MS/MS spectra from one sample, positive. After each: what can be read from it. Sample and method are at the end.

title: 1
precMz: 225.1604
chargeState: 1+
[41.0384, 54] <C3H5+>
[43.0536, 69] <C3H7+>
[68.0491, 116] <C4H6N+>
[79.0537, 50] <C6H7+>
[80.0495, 102] <C5H6N+>
[81.0570, 120]
[95.0601, 247] <C5H7N2+>
[96.0806, 54] <C6H10N+>
[105.0438, 64] <C6H5N2+>
[123.0548, 999] <C6H7N2O+>
[124.0632, 104] <C6H8N2O+•>
[125.0708, 85] <C6H9N2O+>
[137.0707, 183] <C7H9N2O+ (loss of C5H12O)>
[149.0710, 69]
Interpretation: Likely formula C12H20N2O2 ([M+H]+, ion C12H21N2O2+). (p = 0.92). tR 315 s.
Possible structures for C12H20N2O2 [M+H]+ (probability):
- Neoaspergillic acid, CC(C)Cc1ncc(CC(C)C)n(O)c1=O: 0.08
- Ochramide A, CC(C)Cc1cnc(C(O)C(C)C)c(=O)[nH]1: 0.05
- none of these: 0.87

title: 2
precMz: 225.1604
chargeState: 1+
[41.0380, 86] <C3H5+>
[53.0382, 90] <C4H5+>
[68.0492, 197] <C4H6N+>
[80.0497, 150] <C5H6N+>
[81.0567, 145]
[95.0605, 237] <C5H7N2+>
[96.0809, 89] <C6H10N+>
[121.0764, 101] <C7H9N2+>
[123.0548, 999] <C6H7N2O+>
[124.0628, 131] <C6H8N2O+•>
[135.0923, 95] <C8H11N2+ (loss of C4H10O2)>
[137.0707, 163] <C7H9N2O+ (loss of C5H12O)>
[149.0719, 131]
[163.0864, 136] <C9H11N2O+ (loss of C3H10O)>
Interpretation: Likely formula C12H20N2O2 ([M+H]+, ion C12H21N2O2+). (p = 0.91). tR 315 s.
Possible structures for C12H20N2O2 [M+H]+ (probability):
- Neoaspergillic acid, CC(C)Cc1ncc(CC(C)C)n(O)c1=O: 0.08
- Ochramide A, CC(C)Cc1cnc(C(O)C(C)C)c(=O)[nH]1: 0.05
- none of these: 0.87

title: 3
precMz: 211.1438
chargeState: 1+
[70.0649, 36]
[81.0443, 33]
[96.0805, 88] <C6H10N+>
[111.0921, 40] <C6H11N2+>
[123.0915, 382] <C7H11N2+ (loss of C4H8O2)>
[137.1069, 38]
[148.1111, 42] <C10H14N+ (loss of CH5NO2)>
[163.0862, 108] <C9H11N2O+ (loss of C2H8O)>
[164.0939, 51]
[165.1382, 64] <C10H17N2+ (loss of CH2O2)>
[177.1026, 31]
[178.1102, 486] <C10H14N2O+•>
[193.1338, 999] <C11H17N2O+ (loss of H2O)>
[211.1439, 289] <precursor>
Interpretation: Likely formula C11H18N2O2 ([M+H]+, ion C11H19N2O2+). Likely class: Diazines. (p = 0.98). tR 317 s.

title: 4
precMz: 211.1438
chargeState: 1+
[55.0538, 444] <C4H7+>
[69.0446, 237] <C3H5N2+>
[79.0539, 179] <C6H7+>
[80.0496, 277] <C5H6N+>
[81.0444, 214] <C4H5N2+>
[81.0568, 345]
[82.0648, 258] <C5H8N+>
[94.0646, 433] <C6H8N+>
[95.0602, 214] <C5H7N2+>
[95.0719, 221]
[121.0759, 235] <C7H9N2+ (loss of C4H10O2)>
[135.0914, 470] <C8H11N2+ (loss of C3H8O2)>
[163.0863, 999] <C9H11N2O+ (loss of C2H8O)>
[177.1021, 215] <C10H13N2O+ (loss of CH6O)>
Interpretation: Likely formula C11H18N2O2 ([M+H]+, ion C11H19N2O2+). Likely class: Diazines. (p = 0.98). tR 317 s.

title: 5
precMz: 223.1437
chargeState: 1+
[55.9333, 194]
[77.0385, 284] <C6H5+>
[79.0535, 209] <C6H7+>
[94.0632, 201]
[95.0725, 339]
[135.0903, 279]
[137.0700, 286] <C7H9N2O+ (loss of C5H10O)>
[140.9582, 287]
[163.0846, 481]
[172.0981, 199] <C11H12N2+•>
[190.1084, 190]
[192.1256, 320] <C11H16N2O+•>
[205.1335, 999] <C12H17N2O+ (loss of H2O)>
[223.1444, 199] <precursor>
Interpretation: The ion is C12H19N2O2+. (p = 0.93). tR 317 s.

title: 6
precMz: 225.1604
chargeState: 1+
[96.0806, 91] <C6H10N+>
[123.0917, 51] <C7H11N2+>
[137.0711, 82] <C7H9N2O+ (loss of C5H12O)>
[151.0862, 154] <C8H11N2O+ (loss of C4H10O)>
[163.0859, 112] <C9H11N2O+ (loss of C3H10O)>
[165.1022, 265] <C9H13N2O+ (loss of C3H8O)>
[178.1103, 133] <C10H14N2O+•>
[179.1181, 298] <C10H15N2O+ (loss of C2H6O)>
[179.1533, 52] <C11H19N2+ (loss of CH2O2)>
[181.1338, 85] <C10H17N2O+ (loss of C2H4O)>
[183.1131, 46] <C9H15N2O2+ (loss of C3H6)>
[196.1207, 168] <C10H16N2O2+•>
[207.1494, 999] <C12H19N2O+ (loss of H2O)>
[225.1601, 434] <precursor>
Interpretation: Likely formula C12H20N2O2 ([M+H]+, ion C12H21N2O2+). Likely class: Diazines. (p = 0.98). tR 318 s.

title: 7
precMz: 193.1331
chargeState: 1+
[80.0495, 122] <C5H6N+>
[81.0446, 362] <C4H5N2+>
[95.0604, 202] <C5H7N2+ (loss of C6H10O)>
[95.0719, 203]
[96.0808, 270] <C6H10N+ (loss of C5H7NO)>
[109.0763, 182] <C6H9N2+ (loss of C5H8O)>
[123.0919, 729] <C7H11N2+ (loss of C4H6O)>
[149.1062, 202] <C9H13N2+ (loss of C2H4O)>
[150.1140, 141] <C9H14N2+•>
[150.1236, 121]
[163.0869, 322] <C9H11N2O+ (loss of C2H6)>
[164.0940, 368] <C9H12N2O+•>
[178.1106, 999] <C10H14N2O+•>
[193.1337, 716] <precursor>
Interpretation: The ion is C11H17N2O+. (p = 0.98). tR 318 s.

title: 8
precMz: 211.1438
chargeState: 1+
[55.0542, 25]
[83.0487, 29]
[95.0720, 28]
[96.0806, 52] <C6H10N+>
[109.0762, 96] <C6H9N2+>
[123.0920, 246] <C7H11N2+ (loss of C4H8O2)>
[137.0708, 30]
[148.1114, 34]
[163.0861, 95] <C9H11N2O+ (loss of C2H8O)>
[164.0945, 280] <C9H12N2O+•>
[165.1389, 79] <C10H17N2+ (loss of CH2O2)>
[178.1104, 450] <C10H14N2O+•>
[193.1338, 999] <C11H17N2O+ (loss of H2O)>
[211.1442, 286] <precursor>
Interpretation: Likely formula C11H18N2O2 ([M+H]+, ion C11H19N2O2+). Likely class: Diazines. (p = 0.99). tR 319 s.

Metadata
Sample origin: Aspergillus section Flavi
MS platform: Agilent Quadrupole Time-of-Flight LC/MS
Medium: Czapek yeast agar (CYA)
Time: 7 days
Material: agar culture plugs
Extract: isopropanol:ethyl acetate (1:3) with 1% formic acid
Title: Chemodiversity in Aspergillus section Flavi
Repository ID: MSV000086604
